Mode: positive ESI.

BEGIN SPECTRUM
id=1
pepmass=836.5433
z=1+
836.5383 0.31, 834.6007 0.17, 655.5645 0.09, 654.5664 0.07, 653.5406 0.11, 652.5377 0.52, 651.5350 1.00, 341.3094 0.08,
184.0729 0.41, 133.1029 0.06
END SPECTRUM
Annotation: Fragments are those of a phosphatidylserine. Mass fits PS 40:6, C46H78NO10P, as [M+H]+. tR 8.4 min.

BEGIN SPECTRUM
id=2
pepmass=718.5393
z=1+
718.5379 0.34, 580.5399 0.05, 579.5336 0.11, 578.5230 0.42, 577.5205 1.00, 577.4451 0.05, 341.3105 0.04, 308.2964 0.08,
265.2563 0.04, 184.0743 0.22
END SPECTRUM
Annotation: Ion formula C39H77NO8P+; adduct and structure open. Likely class: Glycerophospholipids. Estimated probability 1.00. tR 8.8 min.
Fragment ions: 718.5379 = precursor | 579.5336 = C37H71O4+ | 577.5205 = C37H69O4+ | 308.2964 = C20H38NO+ | 184.0743 = C5H15NO4P+

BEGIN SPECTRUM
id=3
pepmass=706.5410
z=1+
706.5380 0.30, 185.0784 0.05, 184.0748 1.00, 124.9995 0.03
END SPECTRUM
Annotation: Lipid: PC 30:0 (C38H76NO8P, [M+H]+). Only the total of carbons and double bonds is known. tR 8.6 min.
Fragment ions: 706.5380 = precursor | 184.0748 = C5H15NO4P+

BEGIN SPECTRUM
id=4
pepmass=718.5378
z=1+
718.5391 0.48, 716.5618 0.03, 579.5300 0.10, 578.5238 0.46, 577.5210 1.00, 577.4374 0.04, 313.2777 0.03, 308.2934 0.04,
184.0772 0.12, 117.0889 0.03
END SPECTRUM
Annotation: Ion formula C39H77NO8P+; adduct and structure open. Likely class: Glycerophospholipids. Estimated probability 1.00. tR 8.8 min.
Fragment ions: 718.5391 = precursor | 577.5210 = C37H69O4+ | 184.0772 = C12H10NO+

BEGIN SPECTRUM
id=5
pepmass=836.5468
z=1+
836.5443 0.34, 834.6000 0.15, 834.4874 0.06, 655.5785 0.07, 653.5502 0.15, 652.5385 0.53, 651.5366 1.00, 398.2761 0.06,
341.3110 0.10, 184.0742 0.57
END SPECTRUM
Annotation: phosphatidylserine; PS 40:6; C46H78NO10P; [M+H]+. tR 8.4 min.
Fragment ions: 836.5443 = precursor | 653.5502 = C43H73O4+ | 341.3110 = C24H39N+•

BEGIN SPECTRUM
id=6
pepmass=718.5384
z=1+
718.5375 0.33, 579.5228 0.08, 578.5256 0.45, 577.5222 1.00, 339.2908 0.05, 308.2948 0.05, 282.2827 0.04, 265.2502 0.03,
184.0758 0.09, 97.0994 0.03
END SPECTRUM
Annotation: Ion formula C39H77NO8P+; adduct and structure open. Likely class: Glycerophospholipids. Estimated probability 1.00. tR 8.3 min.
Fragment ions: 718.5375 = precursor | 577.5222 = C37H69O4+ | 339.2908 = C21H39O3+ | 308.2948 = C20H38NO+ | 184.0758 = C12H10NO+

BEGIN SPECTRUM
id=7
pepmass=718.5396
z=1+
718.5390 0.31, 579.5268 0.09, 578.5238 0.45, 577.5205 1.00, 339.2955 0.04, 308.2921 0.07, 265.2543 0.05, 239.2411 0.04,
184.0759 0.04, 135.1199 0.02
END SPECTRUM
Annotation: PE 34:1, C39H76NO8P, [M+H]+; phosphatidylethanolamine by its class-specific fragments. tR 8.3 min.
Fragment ions: 718.5390 = precursor | 577.5205 = C37H69O4+ | 265.2543 = C18H33O+

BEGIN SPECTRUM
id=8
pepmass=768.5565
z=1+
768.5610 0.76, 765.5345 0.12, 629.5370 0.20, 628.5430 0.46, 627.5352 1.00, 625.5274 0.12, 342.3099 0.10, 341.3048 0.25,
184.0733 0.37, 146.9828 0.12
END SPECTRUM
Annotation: Ion formula C43H79NO8P+; adduct and structure open. Likely class: Glycerophospholipids. Estimated probability 0.98. tR 8.6 min.
Fragment ions: 768.5610 = precursor | 628.5430 = C37H75NO4P+ | 627.5352 = C41H71O4+ | 341.3048 = C21H41O3+ | 184.0733 = C5H15NO4P+

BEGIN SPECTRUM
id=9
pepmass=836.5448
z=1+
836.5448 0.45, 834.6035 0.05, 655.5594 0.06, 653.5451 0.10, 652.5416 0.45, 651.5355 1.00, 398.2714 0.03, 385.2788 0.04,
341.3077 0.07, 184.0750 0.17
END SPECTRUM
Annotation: Lipid: PS 40:6 (C46H78NO10P, [M+H]+). Sum composition; the individual chains are not resolved. tR 8.7 min.
Fragment ions: 836.5448 = precursor | 341.3077 = C21H41O3+

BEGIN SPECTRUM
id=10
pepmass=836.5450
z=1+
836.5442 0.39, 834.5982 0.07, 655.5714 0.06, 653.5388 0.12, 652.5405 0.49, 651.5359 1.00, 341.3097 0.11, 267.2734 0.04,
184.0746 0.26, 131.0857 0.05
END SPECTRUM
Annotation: Lipid: PS 40:6 (C46H78NO10P, [M+H]+). tR 8.6 min.
Fragment ions: 836.5442 = precursor | 655.5714 = C43H75O4+ | 341.3097 = C24H39N+• | 131.0857 = C10H11+

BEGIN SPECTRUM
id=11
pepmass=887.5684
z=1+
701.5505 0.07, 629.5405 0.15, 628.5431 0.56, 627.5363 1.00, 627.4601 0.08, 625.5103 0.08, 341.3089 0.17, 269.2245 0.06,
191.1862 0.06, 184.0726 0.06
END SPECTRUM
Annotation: C47H84O13P+; most likely C47H83O13P as [M+H]+. No structure assigned. Likely class: Glycerophospholipids. Estimated probability 0.93. tR 8.6 min.
Fragment ions: 701.5505 = C40H78O7P+ | 628.5431 = C41H72O4+• | 627.5363 = C41H71O4+

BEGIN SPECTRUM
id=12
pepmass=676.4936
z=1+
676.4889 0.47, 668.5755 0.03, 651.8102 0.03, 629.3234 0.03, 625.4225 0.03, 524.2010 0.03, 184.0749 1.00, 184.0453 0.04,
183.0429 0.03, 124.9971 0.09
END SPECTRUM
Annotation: PC 28:1, C36H70NO8P, [M+H]+; phosphatidylcholine by its class-specific fragments. tR 9.1 min.
Fragment ions: 676.4889 = precursor | 184.0749 = C5H15NO4P+

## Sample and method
Species: Mus musculus
MS platform: maXis
Preparation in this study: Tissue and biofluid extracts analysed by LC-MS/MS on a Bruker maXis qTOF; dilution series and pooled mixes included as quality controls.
Material: fetal brain
Treatment: poly I:C, no Streptococcus
Study: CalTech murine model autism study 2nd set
